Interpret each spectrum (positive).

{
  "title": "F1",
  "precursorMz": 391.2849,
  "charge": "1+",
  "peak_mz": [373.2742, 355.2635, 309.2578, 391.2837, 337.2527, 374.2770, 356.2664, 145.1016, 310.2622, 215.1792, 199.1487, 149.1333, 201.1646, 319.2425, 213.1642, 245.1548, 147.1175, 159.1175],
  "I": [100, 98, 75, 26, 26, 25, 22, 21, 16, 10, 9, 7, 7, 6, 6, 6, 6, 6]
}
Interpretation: [M+H]+, C24H38O4, CC(CCC(=O)O)C1CCC2C3CCC4CC(O)CCC4(C)C3CC(=O)C12C, 12-Ketolithocholic acid [level 2]. Compound class: Lipids and lipid-like molecules > Steroids and steroid derivatives. Eluted at 5.1 min.
Peak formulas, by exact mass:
  m/z 145.1016 C11H13+
  m/z 199.1487 C15H19+
  m/z 201.1646 C15H21+
  m/z 213.1642 C16H21+
  m/z 215.1792 C16H23+
  m/z 309.2578 C23H33+
  m/z 319.2425 C24H31+
  m/z 337.2527 C24H33O+
  m/z 355.2635 C24H35O2+
  m/z 373.2742 C24H37O3+
  m/z 391.2837 C24H39O4+ precursor

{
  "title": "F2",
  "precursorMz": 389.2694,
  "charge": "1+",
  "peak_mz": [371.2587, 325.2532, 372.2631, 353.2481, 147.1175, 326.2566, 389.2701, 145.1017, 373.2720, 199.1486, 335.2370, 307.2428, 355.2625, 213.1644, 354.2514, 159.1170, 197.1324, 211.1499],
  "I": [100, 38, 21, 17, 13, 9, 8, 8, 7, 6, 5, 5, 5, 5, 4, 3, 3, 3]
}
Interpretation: Ion formula C24H37O4+; adduct and structure open. Likely class: Steroids and steroid derivatives. (p = 1.00). Eluted at 5.1 min.
Peak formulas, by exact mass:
  m/z 145.1017 C11H13+
  m/z 147.1175 C11H15+
  m/z 199.1486 C15H19+
  m/z 213.1644 C16H21+
  m/z 307.2428 C23H31+
  m/z 325.2532 C23H33O+
  m/z 335.2370 C24H31O+
  m/z 353.2481 C24H33O2+
  m/z 371.2587 C24H35O3+
  m/z 389.2701 C24H37O4+ precursor

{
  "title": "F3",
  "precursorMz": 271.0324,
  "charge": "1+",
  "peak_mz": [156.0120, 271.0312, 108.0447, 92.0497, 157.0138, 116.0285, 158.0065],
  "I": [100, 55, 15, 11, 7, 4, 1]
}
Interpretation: sulfamethizole, C9H10N4O2S2, [M+H]+, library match (level 2). SMILES O=S(=O)(Nc1nnc(C)s1)c1ccc(N)cc1. Compound class: Benzenoids > Benzene and substituted derivatives. Eluted at 2.5 min.
Peak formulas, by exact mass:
  m/z 92.0497 C6H6N+
  m/z 108.0447 C6H6NO+
  m/z 156.0120 C6H6NO2S+
  m/z 271.0312 C9H11N4O2S2+ precursor

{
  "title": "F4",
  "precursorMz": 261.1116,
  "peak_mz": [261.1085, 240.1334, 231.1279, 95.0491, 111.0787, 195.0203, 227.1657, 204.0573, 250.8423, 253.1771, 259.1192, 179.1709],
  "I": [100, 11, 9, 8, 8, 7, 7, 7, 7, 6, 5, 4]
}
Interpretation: Unknown. Eluted at 4.7 min.

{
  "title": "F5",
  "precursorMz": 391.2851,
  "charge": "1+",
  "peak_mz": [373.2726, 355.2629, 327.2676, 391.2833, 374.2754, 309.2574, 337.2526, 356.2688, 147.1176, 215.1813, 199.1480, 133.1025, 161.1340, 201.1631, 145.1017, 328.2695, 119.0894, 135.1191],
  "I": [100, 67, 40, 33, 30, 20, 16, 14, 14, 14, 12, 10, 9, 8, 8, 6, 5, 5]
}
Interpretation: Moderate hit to 12-Ketolithocholic acid, CC(CCC(=O)O)C1CCC2C3CCC4CC(O)CCC4(C)C3CC(=O)C12C; C24H38O4 as [M+H]+. The formula is firmer than the structure. Compound class: Steroids and steroid derivatives. Eluted at 4.9 min.
Peak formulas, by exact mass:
  m/z 145.1017 C11H13+
  m/z 199.1480 C15H19+
  m/z 201.1631 C15H21+
  m/z 309.2574 C23H33+
  m/z 327.2676 C23H35O+
  m/z 337.2526 C24H33O+
  m/z 355.2629 C24H35O2+
  m/z 373.2726 C24H37O3+
  m/z 391.2833 C24H39O4+ precursor

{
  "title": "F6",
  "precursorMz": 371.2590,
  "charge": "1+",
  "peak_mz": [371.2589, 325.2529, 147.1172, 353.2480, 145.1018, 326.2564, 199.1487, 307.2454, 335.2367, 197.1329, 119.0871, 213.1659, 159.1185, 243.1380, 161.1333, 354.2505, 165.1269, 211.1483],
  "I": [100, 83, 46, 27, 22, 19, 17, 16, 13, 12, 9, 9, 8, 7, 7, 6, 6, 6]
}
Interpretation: Ion formula C24H35O3+; adduct and structure open. Likely class: Steroids and steroid derivatives. (p = 1.00). Eluted at 5.1 min.
Peak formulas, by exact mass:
  m/z 145.1018 C11H13+
  m/z 147.1172 C11H15+
  m/z 165.1269 C11H17O+
  m/z 197.1329 C15H17+
  m/z 199.1487 C15H19+
  m/z 211.1483 C16H19+
  m/z 243.1380 C16H19O2+
  m/z 325.2529 C23H33O+
  m/z 335.2367 C24H31O+
  m/z 353.2480 C24H33O2+
  m/z 371.2589 C24H35O3+ precursor

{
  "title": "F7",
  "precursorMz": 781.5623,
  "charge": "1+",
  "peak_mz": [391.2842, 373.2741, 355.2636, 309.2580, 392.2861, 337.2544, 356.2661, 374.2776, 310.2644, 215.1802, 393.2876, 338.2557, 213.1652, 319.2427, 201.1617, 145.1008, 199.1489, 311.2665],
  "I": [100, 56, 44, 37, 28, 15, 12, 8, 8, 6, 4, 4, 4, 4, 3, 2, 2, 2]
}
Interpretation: Ion formula C48H77O8+; adduct and structure open. Likely class: Steroids and steroid derivatives. (p = 1.00). Eluted at 5.1 min.
Peak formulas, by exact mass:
  m/z 215.1802 C16H23+
  m/z 309.2580 C23H33+
  m/z 355.2636 C24H35O2+
  m/z 373.2741 C24H37O3+
  m/z 391.2842 C24H39O4+

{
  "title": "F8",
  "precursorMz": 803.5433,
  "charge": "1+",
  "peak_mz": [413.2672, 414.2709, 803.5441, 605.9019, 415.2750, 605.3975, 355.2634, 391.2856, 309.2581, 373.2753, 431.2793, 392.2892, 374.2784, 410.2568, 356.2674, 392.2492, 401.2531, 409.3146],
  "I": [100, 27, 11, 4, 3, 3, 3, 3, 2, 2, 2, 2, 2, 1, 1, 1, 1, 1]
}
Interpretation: Ion formula C48H76NaO8+; adduct and structure open. Likely class: Steroids and steroid derivatives. (p = 1.00). Eluted at 5.0 min.

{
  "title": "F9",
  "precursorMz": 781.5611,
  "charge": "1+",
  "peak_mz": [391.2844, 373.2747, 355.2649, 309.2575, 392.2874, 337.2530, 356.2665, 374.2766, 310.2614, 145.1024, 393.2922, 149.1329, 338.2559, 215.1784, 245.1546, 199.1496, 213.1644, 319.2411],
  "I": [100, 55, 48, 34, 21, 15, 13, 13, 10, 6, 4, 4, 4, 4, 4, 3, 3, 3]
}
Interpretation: Ion formula C48H77O8+; adduct and structure open. Likely class: Steroids and steroid derivatives. (p = 1.00). Eluted at 5.1 min.
Peak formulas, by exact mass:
  m/z 149.1329 C11H17+
  m/z 309.2575 C23H33+
  m/z 337.2530 C24H33O+
  m/z 373.2747 C24H37O3+
  m/z 391.2844 C24H39O4+

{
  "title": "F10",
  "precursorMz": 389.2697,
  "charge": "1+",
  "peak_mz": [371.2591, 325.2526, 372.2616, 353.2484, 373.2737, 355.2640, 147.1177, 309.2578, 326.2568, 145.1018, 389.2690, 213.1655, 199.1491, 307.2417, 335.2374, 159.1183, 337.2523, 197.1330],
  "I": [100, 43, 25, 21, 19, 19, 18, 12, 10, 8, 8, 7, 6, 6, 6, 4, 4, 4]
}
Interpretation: Ion formula C24H37O4+; adduct and structure open. Likely class: Steroids and steroid derivatives. (p = 1.00). Eluted at 5.1 min.
Peak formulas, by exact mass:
  m/z 145.1018 C11H13+
  m/z 307.2417 C23H31+
  m/z 309.2578 C23H33+
  m/z 325.2526 C23H33O+
  m/z 335.2374 C24H31O+
  m/z 353.2484 C24H33O2+
  m/z 371.2591 C24H35O3+
  m/z 389.2690 C24H37O4+ precursor

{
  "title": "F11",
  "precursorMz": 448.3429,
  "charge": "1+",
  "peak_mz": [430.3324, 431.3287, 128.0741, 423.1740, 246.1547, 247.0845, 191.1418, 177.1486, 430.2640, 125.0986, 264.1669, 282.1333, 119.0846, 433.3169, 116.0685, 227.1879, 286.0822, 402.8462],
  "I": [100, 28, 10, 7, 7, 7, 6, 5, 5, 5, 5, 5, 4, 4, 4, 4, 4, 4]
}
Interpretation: Ion formula C27H46NO4+; adduct and structure open. Likely class: Steroids and steroid derivatives. (p = 0.99). Eluted at 3.8 min.
Peak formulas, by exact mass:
  m/z 119.0846 C9H11+
  m/z 177.1486 C9H21O3+
  m/z 191.1418 C13H19O+
  m/z 430.3324 C27H44NO3+

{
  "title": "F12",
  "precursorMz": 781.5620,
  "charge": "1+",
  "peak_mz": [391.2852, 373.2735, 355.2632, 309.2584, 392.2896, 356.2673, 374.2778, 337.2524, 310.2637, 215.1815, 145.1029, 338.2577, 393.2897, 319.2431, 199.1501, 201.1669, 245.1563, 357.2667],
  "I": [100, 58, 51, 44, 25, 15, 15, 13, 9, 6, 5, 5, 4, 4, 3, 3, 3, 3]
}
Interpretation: Ion formula C48H77O8+; adduct and structure open. Likely class: Steroids and steroid derivatives. (p = 1.00). Eluted at 5.0 min.
Peak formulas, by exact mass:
  m/z 309.2584 C23H33+
  m/z 337.2524 C24H33O+
  m/z 355.2632 C24H35O2+
  m/z 373.2735 C24H37O3+
  m/z 391.2852 C24H39O4+

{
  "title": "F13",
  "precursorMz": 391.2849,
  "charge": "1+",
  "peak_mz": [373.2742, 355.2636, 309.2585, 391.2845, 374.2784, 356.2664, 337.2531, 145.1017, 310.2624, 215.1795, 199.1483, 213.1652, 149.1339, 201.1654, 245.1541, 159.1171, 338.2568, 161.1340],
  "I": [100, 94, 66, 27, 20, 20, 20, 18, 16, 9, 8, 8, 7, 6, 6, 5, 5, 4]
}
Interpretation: [M+H]+ of 12-Ketolithocholic acid (C24H38O4); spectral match. CC(CCC(=O)O)C1CCC2C3CCC4CC(O)CCC4(C)C3CC(=O)C12C. Class: Lipids and lipid-like molecules > Steroids and steroid derivatives. Eluted at 5.1 min.
Peak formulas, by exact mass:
  m/z 145.1017 C11H13+
  m/z 199.1483 C15H19+
  m/z 215.1795 C16H23+
  m/z 245.1541 C16H21O2+
  m/z 309.2585 C23H33+
  m/z 337.2531 C24H33O+
  m/z 355.2636 C24H35O2+
  m/z 373.2742 C24H37O3+
  m/z 391.2845 C24H39O4+ precursor

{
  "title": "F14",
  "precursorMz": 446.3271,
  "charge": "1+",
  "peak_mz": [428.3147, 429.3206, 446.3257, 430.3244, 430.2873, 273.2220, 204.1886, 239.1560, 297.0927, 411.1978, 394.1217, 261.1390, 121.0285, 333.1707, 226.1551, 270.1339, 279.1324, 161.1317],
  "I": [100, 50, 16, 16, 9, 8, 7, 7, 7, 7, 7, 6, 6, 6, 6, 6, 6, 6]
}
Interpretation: Ion formula C27H44NO4+; adduct and structure open. (p = 0.98). Eluted at 3.9 min.
Peak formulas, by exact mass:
  m/z 121.0285 C7H5O2+
  m/z 161.1317 C12H17+
  m/z 273.2220 C19H29O+
  m/z 428.3147 C27H42NO3+
  m/z 429.3206 C27H43NO3+•
  m/z 446.3257 C27H44NO4+ precursor

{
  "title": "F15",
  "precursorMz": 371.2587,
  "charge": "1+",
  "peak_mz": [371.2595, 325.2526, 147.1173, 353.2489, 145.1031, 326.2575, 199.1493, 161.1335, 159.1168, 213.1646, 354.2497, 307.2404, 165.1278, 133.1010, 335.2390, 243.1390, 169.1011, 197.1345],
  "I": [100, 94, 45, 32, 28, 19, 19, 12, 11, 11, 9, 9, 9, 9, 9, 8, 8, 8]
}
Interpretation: Ion formula C24H35O3+; adduct and structure open. Likely class: Steroids and steroid derivatives. (p = 1.00). Eluted at 5.1 min.
Peak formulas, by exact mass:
  m/z 133.1010 C10H13+
  m/z 147.1173 C11H15+
  m/z 159.1168 C12H15+
  m/z 165.1278 C11H17O+
  m/z 169.1011 C13H13+
  m/z 213.1646 C16H21+
  m/z 307.2404 C23H31+
  m/z 325.2526 C23H33O+
  m/z 353.2489 C24H33O2+
  m/z 371.2595 C24H35O3+ precursor

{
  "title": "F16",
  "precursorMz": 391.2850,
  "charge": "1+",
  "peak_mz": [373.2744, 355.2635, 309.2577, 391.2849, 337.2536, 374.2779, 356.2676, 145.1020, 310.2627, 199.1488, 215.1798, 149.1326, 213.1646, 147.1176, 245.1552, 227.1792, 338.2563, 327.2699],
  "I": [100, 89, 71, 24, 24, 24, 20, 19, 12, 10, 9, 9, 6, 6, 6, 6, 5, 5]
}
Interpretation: C24H38O4, seen as [M+H]+. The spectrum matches 12-Ketolithocholic acid, CC(CCC(=O)O)C1CCC2C3CCC4CC(O)CCC4(C)C3CC(=O)C12C (MSI level 2). Class: Lipids and lipid-like molecules / Steroids and steroid derivatives. Eluted at 5.0 min.
Peak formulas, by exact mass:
  m/z 149.1326 C11H17+
  m/z 199.1488 C15H19+
  m/z 213.1646 C16H21+
  m/z 215.1798 C16H23+
  m/z 227.1792 C17H23+
  m/z 309.2577 C23H33+
  m/z 337.2536 C24H33O+
  m/z 355.2635 C24H35O2+
  m/z 373.2744 C24H37O3+
  m/z 391.2849 C24H39O4+ precursor

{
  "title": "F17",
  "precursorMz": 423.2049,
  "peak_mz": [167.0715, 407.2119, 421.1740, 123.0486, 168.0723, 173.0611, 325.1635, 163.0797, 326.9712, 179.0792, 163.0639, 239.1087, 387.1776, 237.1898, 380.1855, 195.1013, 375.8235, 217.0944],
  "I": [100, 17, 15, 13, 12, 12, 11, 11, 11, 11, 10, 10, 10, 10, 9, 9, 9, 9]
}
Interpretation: Unassigned. Eluted at 3.0 min.

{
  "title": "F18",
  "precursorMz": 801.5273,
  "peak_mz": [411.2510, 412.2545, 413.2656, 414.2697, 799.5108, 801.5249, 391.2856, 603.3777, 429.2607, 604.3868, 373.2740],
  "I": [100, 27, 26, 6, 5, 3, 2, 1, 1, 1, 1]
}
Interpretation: Not annotated. Eluted at 5.1 min.

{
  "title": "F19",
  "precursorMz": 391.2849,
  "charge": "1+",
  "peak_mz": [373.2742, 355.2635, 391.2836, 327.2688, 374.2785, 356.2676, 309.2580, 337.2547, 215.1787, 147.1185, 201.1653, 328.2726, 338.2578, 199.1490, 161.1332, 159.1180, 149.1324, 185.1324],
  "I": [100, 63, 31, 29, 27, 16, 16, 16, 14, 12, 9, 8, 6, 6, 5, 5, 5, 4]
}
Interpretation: Formula C24H38O4, ion [M+H]+. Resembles 12-Ketolithocholic acid (C1CC2C3CCC4CC(O)CCC4(C)C3CC(=O)C2(C)C1C(C)CCC(=O)O) but not peak for peak; possibly an isomer. Belongs to Lipids and lipid-like molecules / Steroids and steroid derivatives. Eluted at 4.9 min.
Peak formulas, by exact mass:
  m/z 149.1324 C11H17+
  m/z 185.1324 C14H17+
  m/z 199.1490 C15H19+
  m/z 215.1787 C16H23+
  m/z 309.2580 C23H33+
  m/z 327.2688 C23H35O+
  m/z 355.2635 C24H35O2+
  m/z 373.2742 C24H37O3+
  m/z 391.2836 C24H39O4+ precursor

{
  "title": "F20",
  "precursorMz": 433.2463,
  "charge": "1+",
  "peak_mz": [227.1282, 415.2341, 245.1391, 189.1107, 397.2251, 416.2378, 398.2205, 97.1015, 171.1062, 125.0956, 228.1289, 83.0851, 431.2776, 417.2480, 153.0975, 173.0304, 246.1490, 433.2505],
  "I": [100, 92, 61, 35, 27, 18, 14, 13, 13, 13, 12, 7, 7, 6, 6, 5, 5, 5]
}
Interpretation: Ion formula probably C21H37O9+. Eluted at 4.3 min.
Peak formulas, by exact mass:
  m/z 83.0851 C6H11+
  m/z 97.1015 C7H13+
  m/z 125.0956 C8H13O+
  m/z 189.1107 C9H17O4+
  m/z 227.1282 C12H19O4+
  m/z 245.1391 C12H21O5+
  m/z 415.2341 C21H35O8+

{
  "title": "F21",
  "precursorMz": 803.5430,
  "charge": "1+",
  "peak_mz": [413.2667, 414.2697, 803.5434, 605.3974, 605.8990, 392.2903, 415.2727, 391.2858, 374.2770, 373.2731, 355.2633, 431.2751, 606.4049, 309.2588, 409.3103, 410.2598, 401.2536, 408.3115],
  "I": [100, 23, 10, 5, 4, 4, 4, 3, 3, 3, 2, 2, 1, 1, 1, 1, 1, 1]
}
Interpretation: Ion formula C48H76NaO8+; adduct and structure open. Likely class: Steroids and steroid derivatives. (p = 1.00). Eluted at 5.1 min.
Peak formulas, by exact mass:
  m/z 605.3974 C33H58NaO8+
  m/z 803.5434 C48H76NaO8+ precursor

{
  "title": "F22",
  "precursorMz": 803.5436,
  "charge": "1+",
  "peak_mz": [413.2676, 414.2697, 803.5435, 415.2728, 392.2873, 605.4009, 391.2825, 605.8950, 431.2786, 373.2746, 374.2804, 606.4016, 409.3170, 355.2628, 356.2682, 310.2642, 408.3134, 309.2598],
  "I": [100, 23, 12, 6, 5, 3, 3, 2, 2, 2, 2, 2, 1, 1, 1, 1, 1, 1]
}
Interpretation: Ion formula C48H76NaO8+; adduct and structure open. Likely class: Steroids and steroid derivatives. (p = 1.00). Eluted at 5.1 min.

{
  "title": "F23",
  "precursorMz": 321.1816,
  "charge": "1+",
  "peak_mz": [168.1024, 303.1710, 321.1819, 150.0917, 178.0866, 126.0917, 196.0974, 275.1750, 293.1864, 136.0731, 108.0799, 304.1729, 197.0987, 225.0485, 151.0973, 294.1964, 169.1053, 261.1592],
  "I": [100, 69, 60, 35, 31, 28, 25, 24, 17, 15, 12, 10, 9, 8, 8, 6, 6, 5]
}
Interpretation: Ion C17H25N2O4+, likely [M+H]+ of C17H24N2O4; structure open. (p = 0.88). Eluted at 3.5 min.
Peak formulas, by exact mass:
  m/z 108.0799 C7H10N+
  m/z 126.0917 C7H12NO+
  m/z 150.0917 C9H12NO+
  m/z 168.1024 C9H14NO2+
  m/z 178.0866 C10H12NO2+
  m/z 196.0974 C10H14NO3+
  m/z 261.1592 C15H21N2O2+
  m/z 275.1750 C16H23N2O2+
  m/z 293.1864 C16H25N2O3+
  m/z 303.1710 C17H23N2O3+
  m/z 321.1819 C17H25N2O4+ precursor

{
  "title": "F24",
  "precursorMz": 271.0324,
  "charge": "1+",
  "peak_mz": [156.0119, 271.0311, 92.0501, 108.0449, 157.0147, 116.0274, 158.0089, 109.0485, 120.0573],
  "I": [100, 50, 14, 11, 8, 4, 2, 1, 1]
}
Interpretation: Neutral formula C9H10N4O2S2 ([M+H]+); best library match sulfamethizole, SMILES Cc1nnc(NS(=O)(=O)c2ccc(N)cc2)s1. Class: Benzenoids > Benzene and substituted derivatives. Eluted at 2.5 min.
Peak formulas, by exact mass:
  m/z 92.0501 C6H6N+
  m/z 108.0449 C6H6NO+
  m/z 116.0274 C3H6N3S+
  m/z 156.0119 C6H6NO2S+
  m/z 158.0089 C6H8NS2+
  m/z 271.0311 C9H11N4O2S2+ precursor

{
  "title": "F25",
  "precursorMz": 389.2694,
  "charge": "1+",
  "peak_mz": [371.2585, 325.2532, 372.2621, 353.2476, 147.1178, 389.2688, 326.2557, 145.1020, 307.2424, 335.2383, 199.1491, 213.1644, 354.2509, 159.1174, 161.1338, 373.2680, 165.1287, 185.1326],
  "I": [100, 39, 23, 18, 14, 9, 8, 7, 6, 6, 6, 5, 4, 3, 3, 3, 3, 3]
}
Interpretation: Ion formula C24H37O4+; adduct and structure open. Likely class: Steroids and steroid derivatives. (p = 1.00). Eluted at 5.1 min.
Peak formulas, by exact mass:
  m/z 213.1644 C16H21+
  m/z 307.2424 C23H31+
  m/z 325.2532 C23H33O+
  m/z 335.2383 C24H31O+
  m/z 353.2476 C24H33O2+
  m/z 371.2585 C24H35O3+
  m/z 389.2688 C24H37O4+ precursor

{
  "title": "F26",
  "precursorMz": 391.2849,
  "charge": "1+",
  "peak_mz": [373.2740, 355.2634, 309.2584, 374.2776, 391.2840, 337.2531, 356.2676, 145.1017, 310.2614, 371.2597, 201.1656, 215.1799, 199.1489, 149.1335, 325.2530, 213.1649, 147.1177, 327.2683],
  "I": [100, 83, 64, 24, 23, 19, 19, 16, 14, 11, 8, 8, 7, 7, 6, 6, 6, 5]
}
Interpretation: Formula C24H38O4, ion [M+H]+. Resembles 12-Ketolithocholic acid (C12CCC3C(CC(=O)C4(C)C(C(C)CCC(=O)O)CCC34)C1(C)CCC(O)C2) but not peak for peak; possibly an isomer. Belongs to Lipids and lipid-like molecules / Steroids and steroid derivatives. Eluted at 5.1 min.
Peak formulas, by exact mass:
  m/z 145.1017 C11H13+
  m/z 199.1489 C15H19+
  m/z 215.1799 C16H23+
  m/z 309.2584 C23H33+
  m/z 327.2683 C23H35O+
  m/z 337.2531 C24H33O+
  m/z 355.2634 C24H35O2+
  m/z 373.2740 C24H37O3+
  m/z 391.2840 C24H39O4+ precursor

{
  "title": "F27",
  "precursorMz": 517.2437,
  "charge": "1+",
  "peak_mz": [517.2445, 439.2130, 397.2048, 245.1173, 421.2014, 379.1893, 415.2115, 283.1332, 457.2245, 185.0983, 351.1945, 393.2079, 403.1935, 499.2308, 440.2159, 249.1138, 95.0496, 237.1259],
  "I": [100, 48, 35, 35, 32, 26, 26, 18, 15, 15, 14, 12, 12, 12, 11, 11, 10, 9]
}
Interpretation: Ion C28H37O9+, likely [M+H]+ of C28H36O9; structure open. (p = 0.93). Eluted at 4.3 min.
Peak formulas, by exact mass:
  m/z 95.0496 C6H7O+
  m/z 237.1259 C17H17O+
  m/z 245.1173 C15H17O3+
  m/z 283.1332 C18H19O3+
  m/z 351.1945 C23H27O3+
  m/z 379.1893 C24H27O4+
  m/z 403.1935 C19H31O9+
  m/z 415.2115 C24H31O6+
  m/z 421.2014 C26H29O5+
  m/z 439.2130 C26H31O6+
  m/z 499.2308 C28H35O8+
  m/z 517.2445 C28H37O9+ precursor

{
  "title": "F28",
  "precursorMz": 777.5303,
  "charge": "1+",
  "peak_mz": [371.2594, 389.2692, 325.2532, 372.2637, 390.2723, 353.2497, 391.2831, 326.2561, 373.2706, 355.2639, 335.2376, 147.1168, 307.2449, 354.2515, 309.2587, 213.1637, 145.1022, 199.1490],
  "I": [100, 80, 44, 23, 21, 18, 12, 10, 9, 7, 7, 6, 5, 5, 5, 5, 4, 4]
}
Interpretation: Ion formula C48H73O8+; adduct and structure open. Likely class: Steroids and steroid derivatives. (p = 1.00). Eluted at 5.1 min.
Peak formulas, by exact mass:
  m/z 147.1168 C11H15+
  m/z 213.1637 C16H21+
  m/z 309.2587 C23H33+
  m/z 325.2532 C23H33O+
  m/z 335.2376 C24H31O+
  m/z 355.2639 C24H35O2+
  m/z 371.2594 C24H35O3+
  m/z 389.2692 C24H37O4+
  m/z 391.2831 C24H39O4+

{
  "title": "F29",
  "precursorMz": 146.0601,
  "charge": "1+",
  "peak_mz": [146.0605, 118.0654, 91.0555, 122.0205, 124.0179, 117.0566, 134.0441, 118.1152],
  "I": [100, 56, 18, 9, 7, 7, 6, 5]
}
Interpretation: Ion formula C9H8NO+; adduct and structure open. Likely class: Indoles and derivatives. (p = 1.00). Eluted at 2.9 min.
Peak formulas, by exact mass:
  m/z 117.0566 C8H7N+•
  m/z 118.0654 C8H8N+
  m/z 146.0605 C9H8NO+ precursor

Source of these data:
Sample origin: Homo sapiens
MS platform: maXis impact HD
Material: stool (fecal swab)
Extract: 90% ethanol-water
Method: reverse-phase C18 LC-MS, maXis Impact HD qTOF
Study: American Gut Phase 1 - Metabolomics
Repository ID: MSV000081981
